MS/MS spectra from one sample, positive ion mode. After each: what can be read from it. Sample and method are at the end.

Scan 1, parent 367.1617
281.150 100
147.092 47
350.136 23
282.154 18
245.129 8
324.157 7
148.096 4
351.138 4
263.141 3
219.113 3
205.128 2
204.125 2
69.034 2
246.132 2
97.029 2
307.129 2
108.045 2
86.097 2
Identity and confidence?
Ion C16H23N4O6+, likely [M+H]+ of C16H22N4O6; structure open. Class: Benzimidazoles. tR 351 s.
Peak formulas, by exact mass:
m/z 350.136 C16H20N3O6+ (NH3 lost)
m/z 324.157 C15H22N3O5+ (HNCO lost)
m/z 281.150 C14H21N2O4+ (C2H2N2O2 lost)
m/z 245.129 C14H17N2O2+ (C2H6N2O4 lost)
m/z 147.092 C9H11N2+

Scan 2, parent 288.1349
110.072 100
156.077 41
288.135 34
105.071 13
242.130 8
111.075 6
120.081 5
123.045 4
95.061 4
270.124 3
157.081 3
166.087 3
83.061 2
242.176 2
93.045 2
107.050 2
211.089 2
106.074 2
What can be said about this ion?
Composition C15H18N3O3+; not identified further. Class: Carboxylic acids and derivatives. tR 334 s.
Peak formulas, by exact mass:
m/z 288.135 C15H18N3O3+ (precursor)
m/z 242.130 C14H16N3O+ (CH2O2 lost)
m/z 156.077 C6H10N3O2+ (C9H8O lost)
m/z 123.045 C7H7O2+ (C8H11N3O lost)
m/z 120.081 C8H10N+ (C7H8N2O3 lost)
m/z 110.072 C5H8N3+ (C10H10O3 lost)
m/z 105.071 C8H9+ (C7H9N3O3 lost)

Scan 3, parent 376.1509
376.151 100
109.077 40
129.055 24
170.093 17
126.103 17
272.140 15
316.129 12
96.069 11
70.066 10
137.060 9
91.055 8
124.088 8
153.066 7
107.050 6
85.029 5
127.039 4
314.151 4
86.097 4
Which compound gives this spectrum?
Formula only (level 4): C18H21N3O6, [M+H]+. tR 346 s.
Peak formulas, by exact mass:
m/z 376.151 C18H22N3O6+ (precursor)
m/z 314.151 C17H20N3O3+ (CH2O3 lost)
m/z 272.140 C15H18N3O2+ (C3H4O4 lost)
m/z 170.093 C7H12N3O2+
m/z 153.066 C7H9N2O2+
m/z 137.060 C8H9O2+
m/z 129.055 C6H9O3+
m/z 127.039 C6H7O3+
m/z 126.103 C6H12N3+
m/z 124.088 C6H10N3+
m/z 109.077 C6H9N2+
m/z 107.050 C7H7O+
m/z 91.055 C7H7+
m/z 86.097 C5H12N+
m/z 85.029 C4H5O2+
m/z 70.066 C4H8N+

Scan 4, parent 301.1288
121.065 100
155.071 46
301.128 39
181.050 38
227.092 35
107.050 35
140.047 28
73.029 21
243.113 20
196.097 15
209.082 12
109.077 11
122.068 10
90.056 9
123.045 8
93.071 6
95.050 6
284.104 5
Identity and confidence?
Ion C14H21O7+, likely [M+H]+ of C14H20O7; structure open. tR 351 s.
Peak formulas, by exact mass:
m/z 301.128 C14H21O7+ (precursor)
m/z 227.092 C11H15O5+ (C3H6O2 lost)
m/z 209.082 C11H13O4+ (C3H8O3 lost)
m/z 181.050 C9H9O4+ (C5H12O3 lost)
m/z 155.071 C8H11O3+ (C6H10O4 lost)
m/z 140.047 C7H8O3+•
m/z 123.045 C7H7O2+ (C7H14O5 lost)
m/z 121.065 C8H9O+ (C6H12O6 lost)
m/z 107.050 C7H7O+ (C7H14O6 lost)
m/z 95.050 C6H7O+
m/z 93.071 C7H9+
m/z 73.029 C3H5O2+

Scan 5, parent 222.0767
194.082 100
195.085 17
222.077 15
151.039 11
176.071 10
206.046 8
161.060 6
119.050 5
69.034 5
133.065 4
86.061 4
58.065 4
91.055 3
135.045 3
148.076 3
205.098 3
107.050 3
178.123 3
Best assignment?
Ion C11H12NO4+, likely [M+H]+ of C11H11NO4; structure open. tR 338 s.
Peak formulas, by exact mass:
m/z 222.077 C11H12NO4+ (precursor)
m/z 206.046 C10H8NO4+ (CH4 lost)
m/z 194.082 C10H12NO3+ (CO lost)
m/z 176.071 C10H10NO2+ (CH2O2 lost)
m/z 161.060 C10H9O2+ (CH3NO2 lost)
m/z 151.039 C8H7O3+ (C3H5NO lost)
m/z 133.065 C9H9O+ (C2H3NO3 lost)
m/z 119.050 C8H7O+ (C3H5NO3 lost)
m/z 86.061 C4H8NO+ (C7H4O3 lost)
m/z 69.034 C4H5O+ (C7H7NO3 lost)

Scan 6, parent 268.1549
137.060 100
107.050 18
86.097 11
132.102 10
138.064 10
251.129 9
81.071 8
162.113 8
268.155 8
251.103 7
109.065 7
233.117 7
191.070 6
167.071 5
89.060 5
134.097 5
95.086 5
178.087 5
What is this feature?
Composition C14H22NO4+; not identified further. tR 348 s.
Peak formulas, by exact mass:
m/z 268.155 C14H22NO4+ (precursor)
m/z 251.129 C14H19O4+ (NH3 lost)
m/z 178.087 C10H12NO2+ (C4H10O2 lost)
m/z 167.071 C9H11O3+ (C5H11NO lost)
m/z 162.113 C7H16NO3+ (C7H6O lost)
m/z 137.060 C8H9O2+ (C6H13NO2 lost)
m/z 134.097 C9H12N+ (C5H10O4 lost)
m/z 132.102 C6H14NO2+ (C8H8O2 lost)
m/z 109.065 C7H9O+ (C7H13NO3 lost)
m/z 107.050 C7H7O+ (C7H15NO3 lost)
m/z 95.086 C7H11+ (C7H11NO4 lost)
m/z 86.097 C5H12N+ (C9H10O4 lost)
m/z 81.071 C6H9+ (C8H13NO4 lost)

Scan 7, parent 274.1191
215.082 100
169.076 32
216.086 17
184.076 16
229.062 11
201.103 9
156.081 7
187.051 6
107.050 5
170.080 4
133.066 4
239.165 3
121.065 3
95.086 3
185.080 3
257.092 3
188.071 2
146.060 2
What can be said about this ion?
Ion C14H16N3O3+, likely [M+H]+ of C14H15N3O3; structure open. tR 345 s.
Ranked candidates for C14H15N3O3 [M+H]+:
NC(=O)CC1NC(C(=O)O)Cc2c1[nH]c1ccccc21 (in silico): 20%
other: 80%
Peak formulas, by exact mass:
m/z 229.062 C12H9N2O3+ (C2H7N lost)
m/z 215.082 C12H11N2O2+ (C2H5NO lost)
m/z 201.103 C12H13N2O+ (C2H3NO2 lost)
m/z 187.051 C10H7N2O2+ (C4H9NO lost)
m/z 184.076 C12H10NO+ (C2H6N2O2 lost)
m/z 169.076 C11H9N2+ (C3H7NO3 lost)
m/z 156.081 C11H10N+ (C3H6N2O3 lost)
m/z 107.050 C7H7O+ (C7H9N3O2 lost)

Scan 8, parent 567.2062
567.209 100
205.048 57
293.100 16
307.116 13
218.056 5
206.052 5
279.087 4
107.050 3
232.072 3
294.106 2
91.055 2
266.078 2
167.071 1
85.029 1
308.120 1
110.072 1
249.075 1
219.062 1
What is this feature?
Ion C25H36NaO13+, likely [M+Na]+ of C25H36O13; structure open. tR 335 s.
Peak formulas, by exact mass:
m/z 567.209 C25H36NaO13+ (precursor)
m/z 307.116 C14H20NaO6+
m/z 293.100 C13H18NaO6+
m/z 205.048 C9H10NaO4+
m/z 107.050 C7H7O+

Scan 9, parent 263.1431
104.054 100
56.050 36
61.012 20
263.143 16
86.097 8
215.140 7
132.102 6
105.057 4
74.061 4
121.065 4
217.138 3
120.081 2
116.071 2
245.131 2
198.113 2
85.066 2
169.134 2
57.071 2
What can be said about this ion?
Ion C11H23N2O3S+, likely [M+H]+ of C11H22N2O3S; structure open. Class: Carboxylic acids and derivatives. tR 344 s.
Ranked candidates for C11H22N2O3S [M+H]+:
methionylisoleucine, CCC(C)C(NC(=O)C(N)CCSC)C(=O)O: 30%
Met-Leu, CSCCC(N)C(=O)NC(CC(C)C)C(=O)O: 17%
other: 53%
Peak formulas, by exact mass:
m/z 263.143 C11H23N2O3S+ (precursor)
m/z 215.140 C10H19N2O3+ (CH4S lost)
m/z 132.102 C6H14NO2+ (C5H9NOS lost)
m/z 104.054 C4H10NS+ (C7H13NO3 lost)
m/z 86.097 C5H12N+ (C6H11NO3S lost)
m/z 74.061 C3H8NO+ (C8H15NO2S lost)
m/z 61.012 C2H5S+
m/z 56.050 C3H6N+

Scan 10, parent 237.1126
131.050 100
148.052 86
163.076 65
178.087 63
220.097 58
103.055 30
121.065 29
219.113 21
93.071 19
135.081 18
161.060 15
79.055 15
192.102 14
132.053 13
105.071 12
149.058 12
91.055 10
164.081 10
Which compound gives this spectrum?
Ion C13H17O4+, likely [M+H]+ of C13H16O4; structure open. tR 345 s.
Peak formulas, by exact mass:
m/z 163.076 C10H11O2+ (C3H6O2 lost)
m/z 161.060 C10H9O2+ (C3H8O2 lost)
m/z 148.052 C9H8O2+•
m/z 135.081 C9H11O+ (C4H6O3 lost)
m/z 131.050 C9H7O+ (C4H10O3 lost)
m/z 121.065 C8H9O+ (C5H8O3 lost)
m/z 105.071 C8H9+ (C5H8O4 lost)
m/z 103.055 C8H7+ (C5H10O4 lost)
m/z 93.071 C7H9+ (C6H8O4 lost)
m/z 91.055 C7H7+ (C6H10O4 lost)
m/z 79.055 C6H7+ (C7H10O4 lost)

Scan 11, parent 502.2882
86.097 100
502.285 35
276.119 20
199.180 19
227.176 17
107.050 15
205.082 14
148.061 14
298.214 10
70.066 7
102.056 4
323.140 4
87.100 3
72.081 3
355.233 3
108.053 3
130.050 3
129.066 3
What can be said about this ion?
Ion C22H40N5O8+, likely [M+H]+ of C22H39N5O8; structure open. tR 349 s.
Peak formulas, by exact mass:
m/z 502.285 C22H40N5O8+ (precursor)
m/z 298.214 C15H28N3O3+
m/z 227.176 C12H23N2O2+
m/z 205.082 C7H13N2O5+
m/z 148.061 C5H10NO4+
m/z 107.050 C7H7O+
m/z 86.097 C5H12N+
m/z 70.066 C4H8N+

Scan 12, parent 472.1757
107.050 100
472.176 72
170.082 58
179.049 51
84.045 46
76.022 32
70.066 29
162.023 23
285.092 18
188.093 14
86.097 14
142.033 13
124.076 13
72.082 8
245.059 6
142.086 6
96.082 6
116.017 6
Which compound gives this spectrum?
Ion C20H30N3O8S+, likely [M+H]+ of C20H29N3O8S; structure open. Class: Carboxylic acids and derivatives. tR 342 s.
Peak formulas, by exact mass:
m/z 472.176 C20H30N3O8S+ (precursor)
m/z 285.092 C12H17N2O4S+ (C8H13NO4 lost)
m/z 188.093 C8H14NO4+
m/z 179.049 C5H11N2O3S+
m/z 170.082 C8H12NO3+
m/z 162.023 C5H8NO3S+
m/z 142.086 C7H12NO2+
m/z 142.033 C6H8NOS+
m/z 124.076 C7H10NO+
m/z 116.017 C4H6NOS+
m/z 107.050 C7H7O+
m/z 96.082 C6H10N+
m/z 86.097 C5H12N+
m/z 84.045 C4H6NO+
m/z 76.022 C2H6NS+
m/z 72.082 C4H10N+
m/z 70.066 C4H8N+

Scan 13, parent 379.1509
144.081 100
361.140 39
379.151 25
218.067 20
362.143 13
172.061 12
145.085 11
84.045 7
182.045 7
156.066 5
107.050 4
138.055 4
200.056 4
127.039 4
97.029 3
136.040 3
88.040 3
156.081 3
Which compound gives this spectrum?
Ion C18H23N2O7+, likely [M+H]+ of C18H22N2O7; structure open. Class: Indoles and derivatives. tR 338 s.
Ranked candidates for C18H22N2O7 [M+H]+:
O=C(CN1Cc2[nH]c3ccccc3c2CC1C(=O)O)C(O)C(O)C(O)CO (in silico): 6%
O=C(O)C1Cc2c([nH]c3ccccc23)CN1CC1(O)OC(CO)C(O)C1O (in silico): 4%
other: 90%
Peak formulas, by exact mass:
m/z 379.151 C18H23N2O7+ (precursor)
m/z 361.140 C18H21N2O6+ (H2O lost)
m/z 218.067 C8H12NO6+ (C10H11NO lost)
m/z 182.045 C8H8NO4+ (C10H15NO3 lost)
m/z 172.061 C7H10NO4+
m/z 156.066 C7H10NO3+
m/z 144.081 C10H10N+
m/z 107.050 C7H7O+
m/z 84.045 C4H6NO+

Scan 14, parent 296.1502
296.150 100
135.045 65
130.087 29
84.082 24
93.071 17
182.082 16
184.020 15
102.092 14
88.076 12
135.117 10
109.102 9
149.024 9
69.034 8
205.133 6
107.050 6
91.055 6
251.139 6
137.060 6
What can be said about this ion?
Best ion formula, uncertain: C15H22NO5+. tR 332 s.
Peak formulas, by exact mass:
m/z 296.150 C15H22NO5+ (precursor)
m/z 182.082 C9H12NO3+ (C6H10O2 lost)
m/z 149.024 C8H5O3+ (C7H17NO2 lost)
m/z 137.060 C8H9O2+ (C7H13NO3 lost)
m/z 135.117 C10H15+ (C5H7NO5 lost)
m/z 135.045 C8H7O2+ (C7H15NO3 lost)
m/z 130.087 C6H12NO2+ (C9H10O3 lost)
m/z 109.102 C8H13+ (C7H9NO5 lost)
m/z 107.050 C7H7O+ (C8H15NO4 lost)
m/z 102.092 C5H12NO+ (C10H10O4 lost)
m/z 93.071 C7H9+
m/z 91.055 C7H7+
m/z 88.076 C4H10NO+
m/z 84.082 C5H10N+
m/z 69.034 C4H5O+

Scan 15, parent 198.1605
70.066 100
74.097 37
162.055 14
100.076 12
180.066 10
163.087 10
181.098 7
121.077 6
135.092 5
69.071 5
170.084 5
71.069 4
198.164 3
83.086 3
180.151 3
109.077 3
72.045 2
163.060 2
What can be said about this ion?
Composition C10H20N3O+; not identified further. This ion alone may not settle the call. tR 346 s.
Peak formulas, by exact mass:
m/z 135.092 C8H11N2+ (C2H9NO lost)
m/z 121.077 C7H9N2+ (C3H11NO lost)
m/z 100.076 C5H10NO+ (C5H10N2 lost)
m/z 74.097 C4H12N+ (C6H8N2O lost)
m/z 70.066 C4H8N+ (C6H12N2O lost)
m/z 69.071 C5H9+ (C5H11N3O lost)

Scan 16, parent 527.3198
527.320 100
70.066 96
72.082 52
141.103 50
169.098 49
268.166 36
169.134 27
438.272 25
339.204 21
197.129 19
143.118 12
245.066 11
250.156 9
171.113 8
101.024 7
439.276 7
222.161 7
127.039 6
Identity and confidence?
Ion C24H43N6O7+, likely [M+H]+ of C24H42N6O7; structure open. tR 343 s.
Peak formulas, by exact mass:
m/z 527.320 C24H43N6O7+ (precursor)
m/z 339.204 C16H27N4O4+ (C8H16N2O3 lost)
m/z 268.166 C13H22N3O3+
m/z 250.156 C13H20N3O2+
m/z 245.066 C10H13O7+
m/z 222.161 C12H20N3O+
m/z 197.129 C10H17N2O2+
m/z 171.113 C8H15N2O2+
m/z 169.134 C9H17N2O+
m/z 169.098 C8H13N2O2+
m/z 143.118 C7H15N2O+
m/z 141.103 C7H13N2O+
m/z 127.039 C6H7O3+
m/z 101.024 C4H5O3+
m/z 72.082 C4H10N+
m/z 70.066 C4H8N+

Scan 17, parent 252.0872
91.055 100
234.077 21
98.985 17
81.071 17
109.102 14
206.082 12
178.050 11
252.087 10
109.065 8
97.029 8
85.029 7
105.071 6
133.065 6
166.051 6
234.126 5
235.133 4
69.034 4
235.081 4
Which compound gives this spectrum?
Composition C12H14NO5+; not identified further. tR 341 s.
Peak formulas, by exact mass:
m/z 252.087 C12H14NO5+ (precursor)
m/z 234.077 C12H12NO4+ (H2O lost)
m/z 206.082 C11H12NO3+ (CH2O2 lost)
m/z 178.050 C9H8NO3+ (C3H6O2 lost)
m/z 166.051 C8H8NO3+ (C4H6O2 lost)
m/z 133.065 C9H9O+ (C3H5NO4 lost)
m/z 109.065 C7H9O+ (C5H5NO4 lost)
m/z 105.071 C8H9+ (C4H5NO5 lost)
m/z 97.029 C5H5O2+ (C7H9NO3 lost)
m/z 91.055 C7H7+ (C5H7NO5 lost)
m/z 85.029 C4H5O2+ (C8H9NO3 lost)
m/z 81.071 C6H9+ (C6H5NO5 lost)

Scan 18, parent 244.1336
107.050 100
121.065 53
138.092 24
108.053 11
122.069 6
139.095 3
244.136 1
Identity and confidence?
Composition C15H18NO2+; not identified further. tR 347 s.
Peak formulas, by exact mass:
m/z 244.136 C15H18NO2+ (precursor)
m/z 138.092 C8H12NO+ (C7H6O lost)
m/z 121.065 C8H9O+ (C7H9NO lost)
m/z 107.050 C7H7O+ (C8H11NO lost)

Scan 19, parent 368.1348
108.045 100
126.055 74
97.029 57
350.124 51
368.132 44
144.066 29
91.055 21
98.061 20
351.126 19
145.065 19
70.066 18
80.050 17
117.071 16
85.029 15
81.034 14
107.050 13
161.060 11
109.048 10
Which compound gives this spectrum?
Composition C17H22NO8+; not identified further. tR 343 s.
Peak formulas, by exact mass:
m/z 368.132 C17H22NO8+ (precursor)
m/z 350.124 C17H20NO7+ (H2O lost)
m/z 161.060 C10H9O2+
m/z 145.065 C10H9O+
m/z 144.066 C6H10NO3+
m/z 126.055 C6H8NO2+
m/z 117.071 C9H9+
m/z 108.045 C6H6NO+
m/z 107.050 C7H7O+
m/z 98.061 C5H8NO+
m/z 97.029 C5H5O2+
m/z 91.055 C7H7+
m/z 85.029 C4H5O2+
m/z 81.034 C5H5O+
m/z 80.050 C5H6N+
m/z 70.066 C4H8N+

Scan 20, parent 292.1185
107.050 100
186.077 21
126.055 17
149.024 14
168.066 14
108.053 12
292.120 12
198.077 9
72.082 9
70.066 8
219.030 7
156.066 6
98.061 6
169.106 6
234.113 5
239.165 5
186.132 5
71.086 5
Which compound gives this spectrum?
Ion C15H18NO5+, likely [M+H]+ of C15H17NO5; structure open. tR 349 s.
Peak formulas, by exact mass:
m/z 292.120 C15H18NO5+ (precursor)
m/z 219.030 C11H7O5+ (C4H11N lost)
m/z 198.077 C9H12NO4+ (C6H6O lost)
m/z 186.077 C8H12NO4+ (C7H6O lost)
m/z 168.066 C8H10NO3+ (C7H8O2 lost)
m/z 156.066 C7H10NO3+ (C8H8O2 lost)
m/z 149.024 C8H5O3+ (C7H13NO2 lost)
m/z 126.055 C6H8NO2+ (C9H10O3 lost)
m/z 107.050 C7H7O+ (C8H11NO4 lost)
m/z 98.061 C5H8NO+ (C10H10O4 lost)
m/z 72.082 C4H10N+
m/z 71.086 C5H11+
m/z 70.066 C4H8N+

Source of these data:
Organism: Cyrtopodium glutiniferum
Mass spectrometer: Q Exactive Plus
Preparation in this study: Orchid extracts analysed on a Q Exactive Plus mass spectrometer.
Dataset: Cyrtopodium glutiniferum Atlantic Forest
